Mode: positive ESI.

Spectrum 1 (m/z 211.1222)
51.0221	84 = C4H3+
65.0375	97 = C5H5+
75.0228	29
77.0372	88 = C6H5+
91.0530	81 = C7H7+
128.0621	30
139.0560	79
140.0504	47 = C10H6N+ (C4H9N lost)
166.0628	57
167.0717	100
-> Likely formula C14H14N2 ([M+H]+, ion C14H15N2+). Estimated probability 0.88. Observed at 108 s.
Ranked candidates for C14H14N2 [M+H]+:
- N,N-diphenylaziridin-1-amine, c1ccc(N(c2ccccc2)N2CC2)cc1, p=7%
- 2-ethenyl-1,1-diphenylhydrazine, C=CNN(c1ccccc1)c1ccccc1, p=5%
- not listed, p=88%

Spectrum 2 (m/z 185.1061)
51.0227	58 = C4H3+
53.0391	51 = C4H5+
63.0208	33
64.0254	32
65.0398	100 = C5H5+
78.0325	33 = C5H4N+
80.0501	38 = C5H6N+
81.0545	30
139.0516	50
140.0499	41 = C10H6N+ (C2H7N lost)
-> Likely formula C12H12N2 ([M+H]+, ion C12H13N2+). Estimated probability 0.95. Observed at 109 s.

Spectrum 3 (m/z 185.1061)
51.0227	50 = C4H3+
53.0382	94 = C4H5+
54.0389	67
65.0380	90 = C5H5+
66.0451	100
80.0479	99 = C5H6N+
81.0548	41
89.0355	26
93.0568	26
139.0524	55 = C11H7+ (CH6N2 lost)
-> Likely formula C12H12N2 ([M+H]+, ion C12H13N2+). Estimated probability 0.98. Observed at 109 s.

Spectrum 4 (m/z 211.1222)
51.0216	95 = C4H3+
65.0396	50 = C5H5+
66.0460	35
77.0371	100 = C6H5+
91.0527	55 = C7H7+
115.0528	50 = C9H7+ (C5H8N2 lost)
118.0655	26 = C8H8N+ (C6H7N lost)
139.0549	56 = C11H7+ (C3H8N2 lost)
166.0576	25
167.0676	41
-> Likely formula C14H14N2 ([M+H]+, ion C14H15N2+). Estimated probability 0.86. Observed at 109 s.
Ranked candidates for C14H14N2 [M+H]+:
- N,N-diphenylaziridin-1-amine, c1ccc(N(c2ccccc2)N2CC2)cc1, p=7%
- 2-ethenyl-1,1-diphenylhydrazine, C=CNN(c1ccccc1)c1ccccc1, p=5%
- not listed, p=88%

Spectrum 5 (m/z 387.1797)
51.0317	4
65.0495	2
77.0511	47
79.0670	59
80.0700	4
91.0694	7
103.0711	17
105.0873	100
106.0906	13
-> Unassigned. Observed at 121 s.

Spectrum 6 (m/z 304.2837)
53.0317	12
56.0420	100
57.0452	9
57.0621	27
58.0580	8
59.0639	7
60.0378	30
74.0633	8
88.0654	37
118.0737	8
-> Not annotated. Observed at 123 s.

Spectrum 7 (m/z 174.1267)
51.0230	77 = C4H3+
53.0383	34 = C4H5+
63.0211	43 = C5H3+
65.0390	100 = C5H5+
75.0224	23
77.0381	68 = C6H5+ (C6H11N lost)
89.0364	33
90.0441	25
91.0534	29 = C7H7+ (C5H9N lost)
115.0531	41 = C9H7+ (C3H9N lost)
-> Ion formula C12H16N+; adduct and structure open. Estimated probability 1.00. Observed at 126 s.

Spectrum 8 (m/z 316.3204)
55.0424	10
55.0515	23
57.0694	100 = C4H9+
58.0726	15
70.0633	51 = C4H8N+
71.0679	17
86.0990	9
132.0794	19
208.0832	14
217.0777	33
-> Ion formula C19H42NO2+; adduct and structure open. Estimated probability 1.00. Observed at 134 s.

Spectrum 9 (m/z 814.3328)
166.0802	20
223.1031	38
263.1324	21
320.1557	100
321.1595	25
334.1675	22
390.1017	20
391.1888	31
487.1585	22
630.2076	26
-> Unassigned. Observed at 135 s.

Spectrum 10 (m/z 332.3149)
56.0492	100 = C3H6N+
57.0693	72 = C4H9+
60.0443	7 = C2H6NO+
77.0377	9 = C6H5+
82.0667	6
88.0759	38 = C4H10NO+
94.0645	8 = C6H8N+
118.0847	17 = C5H12NO2+
118.0955	6
143.0661	8
-> Ion formula C19H42NO3+; adduct and structure open. Likely class: Organonitrogen compounds. Estimated probability 0.96. Observed at 139 s.
Ranked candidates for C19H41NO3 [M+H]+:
- CCCCCCCCCCCCCCC[N+]([O-])(CCO)CCO (in silico), p=13%
- 2-[3-dodecoxypropyl(2-hydroxyethyl)amino]ethanol, CCCCCCCCCCCCOCCCN(CCO)CCO, p=4%
- CCCCCCCCCCCCCCOCN(CCO)CCO (in silico), p=3%
- not listed, p=80%

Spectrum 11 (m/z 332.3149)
55.0520	14
56.0486	100 = C3H6N+
57.0500	13
57.0691	55 = C4H9+
70.0657	19 = C4H8N+
74.0570	9
88.0756	45 = C4H10NO+
180.8103	15
232.0877	5
250.2770	7
-> Ion formula C19H42NO3+; adduct and structure open. Estimated probability 0.96. Observed at 139 s.
Ranked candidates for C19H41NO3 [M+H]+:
- CCCCCCCCCCCCCCC[N+]([O-])(CCO)CCO (in silico), p=13%
- 2-[3-dodecoxypropyl(2-hydroxyethyl)amino]ethanol, CCCCCCCCCCCCOCCCN(CCO)CCO, p=4%
- CCCCCCCCCCCCCCOCN(CCO)CCO (in silico), p=3%
- not listed, p=80%

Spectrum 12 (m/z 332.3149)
56.0487	100 = C3H6N+
57.0519	26
57.0693	76 = C4H9+
58.0711	13
60.0453	14 = C2H6NO+
69.0682	7 = C5H9+
71.0834	7
74.0618	28
88.0737	64
120.0797	10
-> Ion formula C19H42NO3+; adduct and structure open. Likely class: Organonitrogen compounds. Estimated probability 0.96. Observed at 140 s.
Ranked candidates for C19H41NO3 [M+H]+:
- CCCCCCCCCCCCCCC[N+]([O-])(CCO)CCO (in silico), p=13%
- 2-[3-dodecoxypropyl(2-hydroxyethyl)amino]ethanol, CCCCCCCCCCCCOCCCN(CCO)CCO, p=4%
- CCCCCCCCCCCCCCOCN(CCO)CCO (in silico), p=3%
- not listed, p=80%

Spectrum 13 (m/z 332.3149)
56.0483	100 = C3H6N+
57.0692	69 = C4H9+
58.0653	29 = C3H8N+
69.0561	8
74.0598	13 = C3H8NO+
88.0741	66 = C4H10NO+
89.0344	23
107.0718	8
118.0809	9
207.0738	11
-> Ion formula C19H42NO3+; adduct and structure open. Likely class: Organonitrogen compounds. Estimated probability 0.96. Observed at 140 s.
Ranked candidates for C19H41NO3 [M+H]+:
- CCCCCCCCCCCCCCC[N+]([O-])(CCO)CCO (in silico), p=13%
- 2-[3-dodecoxypropyl(2-hydroxyethyl)amino]ethanol, CCCCCCCCCCCCOCCCN(CCO)CCO, p=4%
- CCCCCCCCCCCCCCOCN(CCO)CCO (in silico), p=3%
- not listed, p=80%

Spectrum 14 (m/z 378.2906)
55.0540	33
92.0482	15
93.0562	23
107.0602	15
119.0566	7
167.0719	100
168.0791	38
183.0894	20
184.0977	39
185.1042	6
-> Unassigned. Observed at 148 s.

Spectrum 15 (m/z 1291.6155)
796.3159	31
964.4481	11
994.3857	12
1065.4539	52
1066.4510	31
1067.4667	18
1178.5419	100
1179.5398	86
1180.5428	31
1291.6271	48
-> Unassigned. Observed at 148 s.

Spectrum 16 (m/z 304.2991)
55.0541	3
58.0646	41 = C3H8N+
65.0383	44 = C5H5+
66.0398	4
67.0543	2
91.0535	100 = C7H7+
92.0576	17
102.9984	2
-> Benzododecinium, CCCCCCCCCCCC[N+](C)(C)Cc1ccccc1 or a close isomer (C21H38N, [M]+). Estimated probability 0.90. Observed at 148 s.
Ranked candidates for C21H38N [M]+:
- Benzododecinium, CCCCCCCCCCCC[N+](C)(C)Cc1ccccc1, p=90%
- not listed, p=10%

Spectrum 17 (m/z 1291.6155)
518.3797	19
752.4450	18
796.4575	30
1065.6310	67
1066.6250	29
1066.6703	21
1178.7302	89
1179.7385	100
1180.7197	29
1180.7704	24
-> No confident match or formula. Observed at 149 s.

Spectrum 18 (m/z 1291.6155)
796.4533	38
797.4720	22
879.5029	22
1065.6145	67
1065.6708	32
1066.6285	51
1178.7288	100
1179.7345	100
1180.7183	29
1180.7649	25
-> Not annotated. Observed at 150 s.

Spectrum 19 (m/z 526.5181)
55.0539	16 = C4H7+
56.0530	6
57.0692	100 = C4H9+
58.0655	8
70.0654	24
71.0848	10 = C5H11+
87.0411	6
88.0751	40
89.0786	10
106.0854	8
-> Ion formula C33H68NO3+; adduct and structure open. Estimated probability 0.96. Observed at 152 s.

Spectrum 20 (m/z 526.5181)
55.0535	22 = C4H7+
57.0693	100 = C4H9+
58.0694	13
67.0523	6
70.0641	34
71.0850	24 = C5H11+
81.0713	8
85.1026	15
88.0740	35
102.0889	6
-> Ion formula C33H68NO3+; adduct and structure open. Estimated probability 0.96. Observed at 153 s.

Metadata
Organism or sample type: Antarctic bacteria
Acquired on: Agilent QTOF
Data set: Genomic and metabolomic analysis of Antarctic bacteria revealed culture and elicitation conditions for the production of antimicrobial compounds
